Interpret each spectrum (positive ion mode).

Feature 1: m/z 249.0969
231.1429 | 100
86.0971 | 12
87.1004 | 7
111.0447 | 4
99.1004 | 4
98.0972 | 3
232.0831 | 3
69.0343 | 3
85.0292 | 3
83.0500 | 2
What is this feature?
No annotation. Observed at 4.4 min.

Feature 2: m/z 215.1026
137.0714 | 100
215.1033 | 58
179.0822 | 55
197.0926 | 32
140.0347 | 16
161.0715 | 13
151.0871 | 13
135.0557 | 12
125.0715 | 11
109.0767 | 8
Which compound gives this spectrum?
Ion C9H15N2O4+, likely [M+H]+ of C9H14N2O4; structure open. Estimated probability 1.00. Observed at 4.1 min.
Peak formulas, by exact mass: 109.0767 = C6H9N2+; 125.0715 = C6H9N2O+ (loss of C3H6O3); 135.0557 = C7H7N2O+ (loss of C2H8O3); 137.0714 = C7H9N2O+ (loss of C2H6O3); 140.0347 = C6H6NO3+ (loss of C3H9NO); 151.0871 = C8H11N2O+ (loss of CH2O2 + H2O); 161.0715 = C9H9N2O+ (loss of 3 H2O); 179.0822 = C9H11N2O2+ (loss of 2 H2O); 197.0926 = C9H13N2O3+ (loss of H2O); 215.1033 = precursor
Candidates for C9H14N2O4 [M+H]+, with the chance of each: 1-(5-methylpyrazin-2-yl)butane-1,2,3,4-tetrol, Cc1cnc(C(O)C(O)C(O)CO)cn1: 13%; 1-(6-methylpyrazin-2-yl)butane-1,2,3,4-tetrol, Cc1cncc(C(O)C(O)C(O)CO)n1: 12%; none of these: 75%

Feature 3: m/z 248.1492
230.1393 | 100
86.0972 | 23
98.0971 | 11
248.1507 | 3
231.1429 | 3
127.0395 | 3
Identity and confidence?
Composition C11H22NO5+; not identified further. Estimated probability 1.00. Observed at 4.2 min.
Peak formulas, by exact mass: 86.0972 = C5H12N+; 98.0971 = C6H12N+; 230.1393 = C11H20NO4+ (loss of H2O); 248.1507 = precursor

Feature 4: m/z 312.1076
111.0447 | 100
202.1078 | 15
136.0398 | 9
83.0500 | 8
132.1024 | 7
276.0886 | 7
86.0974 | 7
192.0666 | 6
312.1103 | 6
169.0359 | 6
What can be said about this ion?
Composition C14H18NO7+; not identified further. Estimated probability 0.98. Observed at 3.9 min.
Peak formulas, by exact mass: 83.0500 = C5H7O+; 86.0974 = C5H12N+; 111.0447 = C6H7O2+; 132.1024 = C6H14NO2+; 136.0398 = C7H6NO2+; 169.0359 = C4H9O7+; 192.0666 = C10H10NO3+; 276.0886 = C14H14NO5+ (loss of 2 H2O); 312.1103 = precursor

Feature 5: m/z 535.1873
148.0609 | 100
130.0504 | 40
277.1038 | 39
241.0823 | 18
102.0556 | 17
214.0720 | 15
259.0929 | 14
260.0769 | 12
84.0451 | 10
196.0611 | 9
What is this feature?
Ion C20H31N4O13+, likely [M+H]+ of C20H30N4O13; structure open. Estimated probability 0.99. Observed at 4.3 min.
Peak formulas, by exact mass: 84.0451 = C4H6NO+; 102.0556 = C4H8NO2+; 130.0504 = C5H8NO3+; 148.0609 = C5H10NO4+; 196.0611 = C9H10NO4+; 214.0720 = C9H12NO5+; 241.0823 = C10H13N2O5+; 259.0929 = C10H15N2O6+; 260.0769 = C10H14NO7+; 277.1038 = C10H17N2O7+
Candidates for C20H30N4O13 [M+H]+, with the chance of each: NC(CCC(=O)NC(CCC(=O)NC(CCC(=O)NC(CCC(=O)O)C(=O)O)C(=O)O)C(=O)O)C(=O)O (in silico): 15%; NC(CCC(=O)NC(CCC(=O)NC(CCC(=O)O)C(=O)NC(CCC(=O)O)C(=O)O)C(=O)O)C(=O)O: 14%; NC(CCC(=O)NC(CCC(=O)O)C(=O)NC(CCC(=O)NC(CCC(=O)O)C(=O)O)C(=O)O)C(=O)O: 10%; none of these: 61%

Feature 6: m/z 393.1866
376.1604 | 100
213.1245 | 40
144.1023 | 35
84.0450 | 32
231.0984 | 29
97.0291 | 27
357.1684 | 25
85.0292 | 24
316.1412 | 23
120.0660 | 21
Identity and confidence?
Composition C16H29N2O9+; not identified further. Estimated probability 0.95. Observed at 4.3 min.
Peak formulas, by exact mass: 84.0450 = C4H6NO+; 85.0292 = C4H5O2+; 97.0291 = C5H5O2+; 120.0660 = C4H10NO3+; 144.1023 = C7H14NO2+; 213.1245 = C10H17N2O3+; 231.0984 = C9H15N2O5+; 316.1412 = C14H22NO7+ (loss of C2H7NO2); 357.1684 = C16H25N2O7+ (loss of 2 H2O); 376.1604 = C16H26NO9+ (loss of NH3)

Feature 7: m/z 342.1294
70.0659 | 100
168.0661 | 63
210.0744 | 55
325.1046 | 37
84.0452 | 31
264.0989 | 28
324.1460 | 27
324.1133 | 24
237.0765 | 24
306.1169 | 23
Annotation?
Tentative composition C14H20N3O7+. Estimated probability 0.75. Observed at 3.9 min.
Peak formulas, by exact mass: 70.0659 = C4H8N+; 84.0452 = C4H6NO+; 168.0661 = C8H10NO3+; 237.0765 = C12H13O5+; 264.0989 = C12H14N3O4+ (loss of C2H6O3); 325.1046 = C14H17N2O7+ (loss of NH3)

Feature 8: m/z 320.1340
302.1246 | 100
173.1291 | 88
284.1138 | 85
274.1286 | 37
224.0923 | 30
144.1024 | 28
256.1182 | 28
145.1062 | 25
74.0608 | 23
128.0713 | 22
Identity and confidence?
Ion C13H22NO8+, likely [M+H]+ of C13H21NO8; structure open. Likely class: Carboxylic acids and derivatives. Estimated probability 0.97. Observed at 4.1 min.
Peak formulas, by exact mass: 74.0608 = C3H8NO+; 128.0713 = C6H10NO2+; 144.1024 = C7H14NO2+; 224.0923 = C11H14NO4+ (loss of C2H8O4); 256.1182 = C12H18NO5+ (loss of CH2O2 + H2O); 284.1138 = C13H18NO6+ (loss of 2 H2O); 302.1246 = C13H20NO7+ (loss of H2O)

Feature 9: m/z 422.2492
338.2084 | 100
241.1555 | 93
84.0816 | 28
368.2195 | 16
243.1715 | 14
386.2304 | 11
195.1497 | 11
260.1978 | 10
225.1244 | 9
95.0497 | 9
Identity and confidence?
Ion C18H36N3O8+, likely [M+H]+ of C18H35N3O8; structure open. Likely class: Carboxylic acids and derivatives. Estimated probability 0.90. Observed at 3.9 min.
Peak formulas, by exact mass: 84.0816 = C5H10N+; 95.0497 = C6H7O+; 195.1497 = C11H19N2O+; 225.1244 = C11H17N2O3+; 241.1555 = C12H21N2O3+; 243.1715 = C12H23N2O3+; 260.1978 = C12H26N3O3+; 338.2084 = C17H28N3O4+ (loss of CH8O4); 368.2195 = C18H30N3O5+ (loss of 3 H2O); 386.2304 = C18H32N3O6+ (loss of 2 H2O)

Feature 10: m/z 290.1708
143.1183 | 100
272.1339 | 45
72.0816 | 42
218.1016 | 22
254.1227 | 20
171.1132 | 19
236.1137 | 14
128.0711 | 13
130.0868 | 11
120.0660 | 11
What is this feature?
Ion C12H24N3O5+, likely [M+H]+ of C12H23N3O5; structure open. Estimated probability 0.99. Observed at 4.0 min.
Peak formulas, by exact mass: 72.0816 = C4H10N+; 120.0660 = C4H10NO3+; 128.0711 = C6H10NO2+; 130.0868 = C6H12NO2+; 143.1183 = C7H15N2O+; 171.1132 = C8H15N2O2+

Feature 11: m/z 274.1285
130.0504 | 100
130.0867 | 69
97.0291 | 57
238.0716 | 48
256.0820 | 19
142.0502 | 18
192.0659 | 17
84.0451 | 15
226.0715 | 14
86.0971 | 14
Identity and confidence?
Tentative composition C12H20NO6+. Estimated probability 0.90. Observed at 4.5 min.
Peak formulas, by exact mass: 84.0451 = C4H6NO+; 86.0971 = C5H12N+; 97.0291 = C5H5O2+; 130.0504 = C5H8NO3+; 130.0867 = C6H12NO2+; 142.0502 = C6H8NO3+; 192.0659 = C10H10NO3+ (loss of C2H10O3); 226.0715 = C10H12NO5+ (loss of C2H8O)

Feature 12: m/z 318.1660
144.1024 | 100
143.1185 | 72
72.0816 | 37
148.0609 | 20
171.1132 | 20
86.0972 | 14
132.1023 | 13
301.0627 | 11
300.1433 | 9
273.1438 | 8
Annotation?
Ion C13H24N3O6+, likely [M+H]+ of C13H23N3O6; structure open. Estimated probability 1.00. Observed at 4.0 min.
Peak formulas, by exact mass: 72.0816 = C4H10N+; 86.0972 = C5H12N+; 132.1023 = C6H14NO2+; 143.1185 = C7H15N2O+; 144.1024 = C7H14NO2+; 148.0609 = C5H10NO4+; 171.1132 = C8H15N2O2+

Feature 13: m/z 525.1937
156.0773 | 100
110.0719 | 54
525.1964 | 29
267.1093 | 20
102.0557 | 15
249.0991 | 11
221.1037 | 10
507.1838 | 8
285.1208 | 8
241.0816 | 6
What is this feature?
Composition C21H29N6O10+; not identified further. Estimated probability 0.98. Observed at 4.3 min.
Peak formulas, by exact mass: 102.0557 = C4H8NO2+; 110.0719 = C5H8N3+; 156.0773 = C6H10N3O2+; 249.0991 = C11H13N4O3+; 285.1208 = C11H17N4O5+; 507.1838 = C21H27N6O9+ (loss of H2O); 525.1964 = precursor

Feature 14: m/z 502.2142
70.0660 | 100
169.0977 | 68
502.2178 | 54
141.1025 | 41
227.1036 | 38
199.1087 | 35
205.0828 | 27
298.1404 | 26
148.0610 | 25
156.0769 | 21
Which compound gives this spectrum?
Ion C20H32N5O10+, likely [M+H]+ of C20H31N5O10; structure open. Estimated probability 0.98. Observed at 4.2 min.
Peak formulas, by exact mass: 70.0660 = C4H8N+; 141.1025 = C7H13N2O+; 148.0610 = C5H10NO4+; 156.0769 = C6H10N3O2+; 169.0977 = C8H13N2O2+; 199.1087 = C9H15N2O3+; 205.0828 = C7H13N2O5+; 227.1036 = C10H15N2O4+; 298.1404 = C13H20N3O5+; 502.2178 = precursor

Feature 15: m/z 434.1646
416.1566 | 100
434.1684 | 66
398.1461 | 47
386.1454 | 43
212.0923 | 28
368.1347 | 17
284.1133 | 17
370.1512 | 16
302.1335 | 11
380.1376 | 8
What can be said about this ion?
Formula only (level 4): ion C18H28NO11+; adduct uncertain. Observed at 4.6 min.
Peak formulas, by exact mass: 212.0923 = C10H14NO4+; 284.1133 = C13H18NO6+; 368.1347 = C17H22NO8+ (loss of CH6O3); 370.1512 = C17H24NO8+ (loss of CH2O2 + H2O); 386.1454 = C17H24NO9+ (loss of CH4O2); 398.1461 = C18H24NO9+ (loss of 2 H2O); 416.1566 = C18H26NO10+ (loss of H2O); 434.1684 = precursor

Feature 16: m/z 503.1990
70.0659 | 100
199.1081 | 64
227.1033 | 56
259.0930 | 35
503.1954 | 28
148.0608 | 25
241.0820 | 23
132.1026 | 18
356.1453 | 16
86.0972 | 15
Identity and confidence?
Ion C20H31N4O11+, likely [M+H]+ of C20H30N4O11; structure open. Estimated probability 0.98. Observed at 3.9 min.
Peak formulas, by exact mass: 70.0659 = C4H8N+; 86.0972 = C5H12N+; 132.1026 = C6H14NO2+; 148.0608 = C5H10NO4+; 199.1081 = C9H15N2O3+; 227.1033 = C10H15N2O4+; 259.0930 = C10H15N2O6+; 503.1954 = precursor

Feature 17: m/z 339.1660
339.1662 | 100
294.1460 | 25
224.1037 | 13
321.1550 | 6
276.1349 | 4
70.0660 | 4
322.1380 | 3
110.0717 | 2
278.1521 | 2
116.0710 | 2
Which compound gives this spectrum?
Ion C15H23N4O5+, likely [M+H]+ of C15H22N4O5; structure open. Estimated probability 0.84. Observed at 4.2 min.
Peak formulas, by exact mass: 70.0660 = C4H8N+; 110.0717 = C5H8N3+; 116.0710 = C5H10NO2+; 224.1037 = C10H14N3O3+; 276.1349 = C14H18N3O3+ (loss of CH5NO2); 278.1521 = C14H20N3O3+ (loss of CH3NO2); 294.1460 = C14H20N3O4+ (loss of CH3NO); 339.1662 = precursor

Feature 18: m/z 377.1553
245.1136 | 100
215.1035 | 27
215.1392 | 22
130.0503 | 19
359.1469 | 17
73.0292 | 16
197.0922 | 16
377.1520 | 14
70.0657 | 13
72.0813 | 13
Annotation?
Ion C15H25N2O9+, likely [M+H]+ of C15H24N2O9; structure open. Estimated probability 0.90. Observed at 4.4 min.
Peak formulas, by exact mass: 70.0657 = C4H8N+; 72.0813 = C4H10N+; 73.0292 = C3H5O2+; 130.0503 = C5H8NO3+; 197.0922 = C9H13N2O3+; 215.1035 = C9H15N2O4+; 215.1392 = C10H19N2O3+; 245.1136 = C10H17N2O5+; 359.1469 = C15H23N2O8+ (loss of H2O)

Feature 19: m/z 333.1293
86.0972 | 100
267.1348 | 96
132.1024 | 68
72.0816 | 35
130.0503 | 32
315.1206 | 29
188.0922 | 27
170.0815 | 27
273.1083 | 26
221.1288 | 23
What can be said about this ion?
Tentative composition C13H21N2O8+. Estimated probability 0.82. Observed at 4.1 min.
Peak formulas, by exact mass: 72.0816 = C4H10N+; 86.0972 = C5H12N+; 130.0503 = C5H8NO3+; 132.1024 = C6H14NO2+; 170.0815 = C8H12NO3+; 188.0922 = C8H14NO4+; 221.1288 = C12H17N2O2+; 273.1083 = C11H17N2O6+ (loss of C2H4O2); 315.1206 = C13H19N2O7+ (loss of H2O)

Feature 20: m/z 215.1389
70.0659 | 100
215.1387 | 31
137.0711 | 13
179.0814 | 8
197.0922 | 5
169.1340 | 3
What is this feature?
Composition C10H19N2O3+; not identified further. Estimated probability 1.00. Observed at 4.4 min.
Peak formulas, by exact mass: 70.0659 = C4H8N+; 137.0711 = C7H9N2O+ (loss of C3H10O2); 215.1387 = precursor

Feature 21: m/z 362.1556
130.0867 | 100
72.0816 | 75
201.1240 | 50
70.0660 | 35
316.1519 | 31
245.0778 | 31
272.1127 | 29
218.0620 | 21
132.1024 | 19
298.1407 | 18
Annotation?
Ion C14H24N3O8+, likely [M+H]+ of C14H23N3O8; structure open. Estimated probability 0.97. Observed at 3.9 min.
Peak formulas, by exact mass: 70.0660 = C4H8N+; 72.0816 = C4H10N+; 130.0867 = C6H12NO2+; 132.1024 = C6H14NO2+; 201.1240 = C9H17N2O3+; 218.0620 = C3H12N3O8+; 245.0778 = C9H13N2O6+; 298.1407 = C13H20N3O5+ (loss of CH2O2 + H2O); 316.1519 = C13H22N3O6+ (loss of CH2O2)

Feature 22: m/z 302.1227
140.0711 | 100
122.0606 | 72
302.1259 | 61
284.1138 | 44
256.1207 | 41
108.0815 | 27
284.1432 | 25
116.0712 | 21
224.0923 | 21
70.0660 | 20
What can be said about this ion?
Composition C13H20NO7+; not identified further. Estimated probability 1.00. Observed at 4.6 min.
Peak formulas, by exact mass: 70.0660 = C4H8N+; 108.0815 = C7H10N+; 116.0712 = C5H10NO2+; 122.0606 = C7H8NO+; 140.0711 = C7H10NO2+; 224.0923 = C11H14NO4+ (loss of C2H6O3); 284.1138 = C13H18NO6+ (loss of H2O); 302.1259 = precursor

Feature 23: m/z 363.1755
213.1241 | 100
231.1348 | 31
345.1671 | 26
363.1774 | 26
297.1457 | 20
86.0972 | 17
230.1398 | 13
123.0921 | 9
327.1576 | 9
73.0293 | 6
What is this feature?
Ion C15H27N2O8+, likely [M+H]+ of C15H26N2O8; structure open. Estimated probability 0.75. Observed at 4.5 min.
Peak formulas, by exact mass: 73.0293 = C3H5O2+; 86.0972 = C5H12N+; 123.0921 = C7H11N2+; 213.1241 = C10H17N2O3+; 230.1398 = C11H20NO4+; 231.1348 = C10H19N2O4+; 297.1457 = C14H21N2O5+ (loss of CH6O3); 327.1576 = C15H23N2O6+ (loss of 2 H2O); 345.1671 = C15H25N2O7+ (loss of H2O); 363.1774 = precursor

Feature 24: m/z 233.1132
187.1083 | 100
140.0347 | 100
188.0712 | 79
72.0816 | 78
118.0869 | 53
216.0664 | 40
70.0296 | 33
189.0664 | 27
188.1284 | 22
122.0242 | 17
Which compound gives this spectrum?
Ion C9H17N2O5+, likely [M+H]+ of C9H16N2O5; structure open. Estimated probability 0.99. Observed at 4.6 min.
Peak formulas, by exact mass: 70.0296 = C3H4NO+; 72.0816 = C4H10N+; 118.0869 = C5H12NO2+; 122.0242 = C6H4NO2+; 140.0347 = C6H6NO3+ (loss of C3H11NO2); 187.1083 = C8H15N2O3+ (loss of CH2O2)

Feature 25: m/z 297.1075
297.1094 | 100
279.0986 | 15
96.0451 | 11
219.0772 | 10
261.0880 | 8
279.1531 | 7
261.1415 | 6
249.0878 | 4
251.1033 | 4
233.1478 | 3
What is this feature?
Formula only (level 4): C13H16N2O6, [M+H]+. Observed at 4.6 min.
Peak formulas, by exact mass: 96.0451 = C5H6NO+; 219.0772 = C11H11N2O3+ (loss of C2H6O3); 249.0878 = C12H13N2O4+ (loss of CH4O2); 251.1033 = C12H15N2O4+ (loss of CH2O2); 261.0880 = C13H13N2O4+ (loss of 2 H2O); 279.0986 = C13H15N2O5+ (loss of H2O); 297.1094 = precursor

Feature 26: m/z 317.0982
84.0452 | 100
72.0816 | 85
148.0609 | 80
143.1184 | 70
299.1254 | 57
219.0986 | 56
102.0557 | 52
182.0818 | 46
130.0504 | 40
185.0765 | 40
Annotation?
C12H17N2O8+ fits the precursor and fragments; [M+H]+ of C12H16N2O8. Structure not assigned. Observed at 4.4 min.
Peak formulas, by exact mass: 72.0816 = C4H10N+; 84.0452 = C4H6NO+; 102.0557 = C4H8NO2+; 130.0504 = C5H8NO3+; 148.0609 = C5H10NO4+; 182.0818 = C9H12NO3+; 219.0986 = C8H15N2O5+ (loss of C4H2O3)

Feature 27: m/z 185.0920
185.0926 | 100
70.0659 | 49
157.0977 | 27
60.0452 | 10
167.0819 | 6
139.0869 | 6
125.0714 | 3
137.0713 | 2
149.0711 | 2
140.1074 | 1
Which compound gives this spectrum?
Composition C8H13N2O3+; not identified further. Estimated probability 1.00. Observed at 4.5 min.
Peak formulas, by exact mass: 60.0452 = C2H6NO+; 70.0659 = C4H8N+; 125.0714 = C6H9N2O+ (loss of C2H4O2); 137.0713 = C7H9N2O+ (loss of CH4O2); 139.0869 = C7H11N2O+ (loss of CH2O2); 157.0977 = C7H13N2O2+ (loss of CO); 167.0819 = C8H11N2O2+ (loss of H2O); 185.0926 = precursor
Candidates for C8H12N2O3 [M+H]+, with the chance of each: O=C1NC(CO)C(=O)N2CCCC12: 47%; none of these: 53%

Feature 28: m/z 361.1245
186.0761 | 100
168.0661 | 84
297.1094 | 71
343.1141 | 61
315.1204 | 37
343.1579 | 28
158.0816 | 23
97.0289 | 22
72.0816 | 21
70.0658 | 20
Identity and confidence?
Composition C14H21N2O9+; not identified further. Estimated probability 0.97. Observed at 4.4 min.
Peak formulas, by exact mass: 70.0658 = C4H8N+; 72.0816 = C4H10N+; 97.0289 = C5H5O2+; 158.0816 = C7H12NO3+; 168.0661 = C8H10NO3+; 186.0761 = C8H12NO4+; 297.1094 = C13H17N2O6+ (loss of CH2O2 + H2O); 315.1204 = C13H19N2O7+ (loss of CH2O2); 343.1141 = C14H19N2O8+ (loss of H2O)

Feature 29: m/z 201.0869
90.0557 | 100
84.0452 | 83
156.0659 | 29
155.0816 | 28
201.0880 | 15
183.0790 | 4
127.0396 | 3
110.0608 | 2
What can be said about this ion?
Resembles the [M+H]+ spectrum of Pyroglutamylglycine (O=C(O)CNC(=O)C1CCC(=O)N1, m/z 187.0713); the precursor differs by +CH2. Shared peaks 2, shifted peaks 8. That gives C8H12N2O4 ([M+H]+). The link is tentative. Observed at 4.2 min.
Peak formulas, by exact mass: 84.0452 = C4H6NO+; 90.0557 = C3H8NO2+; 110.0608 = C6H8NO+ (loss of C2H5NO3); 155.0816 = C7H11N2O2+ (loss of CH2O2); 156.0659 = C7H10NO3+ (loss of CH3NO); 201.0880 = precursor

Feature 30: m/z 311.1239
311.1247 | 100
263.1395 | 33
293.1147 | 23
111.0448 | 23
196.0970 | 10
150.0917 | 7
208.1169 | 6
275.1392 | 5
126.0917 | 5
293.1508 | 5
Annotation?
Best formula C14H18N2O6 as [M+H]+; not identified further. Observed at 4.0 min.
Peak formulas, by exact mass: 111.0448 = C6H7O2+; 126.0917 = C7H12NO+; 150.0917 = C9H12NO+; 196.0970 = C10H14NO3+; 293.1147 = C14H17N2O5+ (loss of H2O); 311.1247 = precursor

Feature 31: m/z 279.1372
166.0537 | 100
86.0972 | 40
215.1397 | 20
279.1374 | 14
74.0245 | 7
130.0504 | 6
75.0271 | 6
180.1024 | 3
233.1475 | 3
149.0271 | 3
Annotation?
Ion C11H23N2O4S+, likely [M+H]+ of C11H22N2O4S; structure open. Estimated probability 0.97. Observed at 4.1 min.
Peak formulas, by exact mass: 74.0245 = C2H4NO2+; 75.0271 = C3H7S+; 86.0972 = C5H12N+; 130.0504 = C5H8NO3+; 166.0537 = C5H12NO3S+; 215.1397 = C10H19N2O3+ (loss of CH4OS); 279.1374 = precursor
Candidates for C11H22N2O4S [M+H]+, with the chance of each: Ile-Met(O), CCC(C)C(N)C(=O)NC(CC[S+](C)[O-])C(=O)O: 39%; CC(C)CC(N)C(=O)NC(CCS(C)=O)C(=O)O: 18%; none of these: 43%

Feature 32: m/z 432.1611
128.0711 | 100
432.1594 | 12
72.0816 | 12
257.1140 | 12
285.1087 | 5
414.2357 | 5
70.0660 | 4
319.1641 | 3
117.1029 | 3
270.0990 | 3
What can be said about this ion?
Ion C17H26N3O10+, likely [M+H]+ of C17H25N3O10; structure open. Estimated probability 0.74. Observed at 4.2 min.
Peak formulas, by exact mass: 72.0816 = C4H10N+; 128.0711 = C6H10NO2+; 257.1140 = C11H17N2O5+; 285.1087 = C12H17N2O6+; 432.1594 = precursor

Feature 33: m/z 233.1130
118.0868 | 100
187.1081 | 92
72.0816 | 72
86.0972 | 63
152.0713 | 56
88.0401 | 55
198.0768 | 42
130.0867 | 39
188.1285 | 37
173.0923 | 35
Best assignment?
Ion C9H17N2O5+, likely [M+H]+ of C9H16N2O5; structure open. Likely class: Carboxylic acids and derivatives. Estimated probability 0.94. Observed at 3.9 min.
Peak formulas, by exact mass: 72.0816 = C4H10N+; 86.0972 = C5H12N+; 88.0401 = C3H6NO2+; 118.0868 = C5H12NO2+; 130.0867 = C6H12NO2+; 152.0713 = C8H10NO2+ (loss of CH7NO3); 173.0923 = C7H13N2O3+ (loss of C2H4O2); 187.1081 = C8H15N2O3+ (loss of CH2O2); 198.0768 = C9H12NO4+ (loss of H2O + NH3)
Candidates for C9H16N2O5 [M+H]+, with the chance of each: Aspartyl-Valine, CC(C)C(NC(=O)C(N)CC(=O)O)C(=O)O: 18%; none of these: 82%

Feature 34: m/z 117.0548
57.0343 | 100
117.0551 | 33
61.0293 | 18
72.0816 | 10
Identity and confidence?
Composition C5H9O3+; not identified further. Estimated probability 1.00. Observed at 3.9 min.
Peak formulas, by exact mass: 57.0343 = C3H5O+ (loss of C2H4O2); 61.0293 = C2H5O2+ (loss of C3H4O); 117.0551 = precursor

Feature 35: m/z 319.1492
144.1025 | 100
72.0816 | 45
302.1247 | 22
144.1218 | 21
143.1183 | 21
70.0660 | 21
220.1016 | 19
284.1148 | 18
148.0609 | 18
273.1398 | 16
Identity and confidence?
Ion C13H23N2O7+, likely [M+H]+ of C13H22N2O7; structure open. Likely class: Carboxylic acids and derivatives. Estimated probability 0.94. Observed at 4.3 min.
Peak formulas, by exact mass: 70.0660 = C4H8N+; 72.0816 = C4H10N+; 143.1183 = C7H15N2O+; 144.1025 = C7H14NO2+; 148.0609 = C5H10NO4+; 284.1148 = C13H18NO6+ (loss of H2O + NH3); 302.1247 = C13H20NO7+ (loss of NH3)

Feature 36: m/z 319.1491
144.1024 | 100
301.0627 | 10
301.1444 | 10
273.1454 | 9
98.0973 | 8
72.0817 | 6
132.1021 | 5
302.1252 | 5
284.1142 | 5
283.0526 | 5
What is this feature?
Ion C13H23N2O7+, likely [M+H]+ of C13H22N2O7; structure open. Estimated probability 0.95. Observed at 3.9 min.
Peak formulas, by exact mass: 72.0817 = C4H10N+; 98.0973 = C6H12N+; 132.1021 = C6H14NO2+; 144.1024 = C7H14NO2+; 273.1454 = C12H21N2O5+ (loss of CH2O2); 284.1142 = C13H18NO6+ (loss of H2O + NH3); 302.1252 = C13H20NO7+ (loss of NH3)

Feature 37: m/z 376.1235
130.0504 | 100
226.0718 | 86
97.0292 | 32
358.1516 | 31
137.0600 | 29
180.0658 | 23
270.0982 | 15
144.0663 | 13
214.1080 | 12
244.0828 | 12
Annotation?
Precursor ion composition C15H22NO10+; no structure assigned. Observed at 4.0 min.
Peak formulas, by exact mass: 97.0292 = C5H5O2+; 137.0600 = C8H9O2+; 180.0658 = C9H10NO3+; 214.1080 = C10H16NO4+; 226.0718 = C10H12NO5+; 244.0828 = C10H14NO6+; 270.0982 = C12H16NO6+

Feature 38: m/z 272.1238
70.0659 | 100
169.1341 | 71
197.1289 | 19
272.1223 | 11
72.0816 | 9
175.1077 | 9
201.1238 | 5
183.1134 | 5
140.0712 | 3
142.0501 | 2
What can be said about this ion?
Ion C11H18N3O5+, likely [M+H]+ of C11H17N3O5; structure open. Estimated probability 0.82. Observed at 4.3 min.
Peak formulas, by exact mass: 70.0659 = C4H8N+; 72.0816 = C4H10N+; 169.1341 = C9H17N2O+; 175.1077 = C7H15N2O3+ (loss of C4H3NO2); 183.1134 = C9H15N2O2+ (loss of C2H3NO3); 197.1289 = C10H17N2O2+ (loss of CHNO3); 201.1238 = C9H17N2O3+ (loss of C2HNO2); 272.1223 = precursor

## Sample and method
Source given for the study: cereal vinegar sediment (food)
Mass spectrometer: Q Exactive HF-X
Method: positive mode, HSS T3, Q Exactive HF-X
Material: cereal vinegar sediment
Extract: 80% methanol
Data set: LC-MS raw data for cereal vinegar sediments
Tags: cereal vinegar sediment, LC-MS
Repository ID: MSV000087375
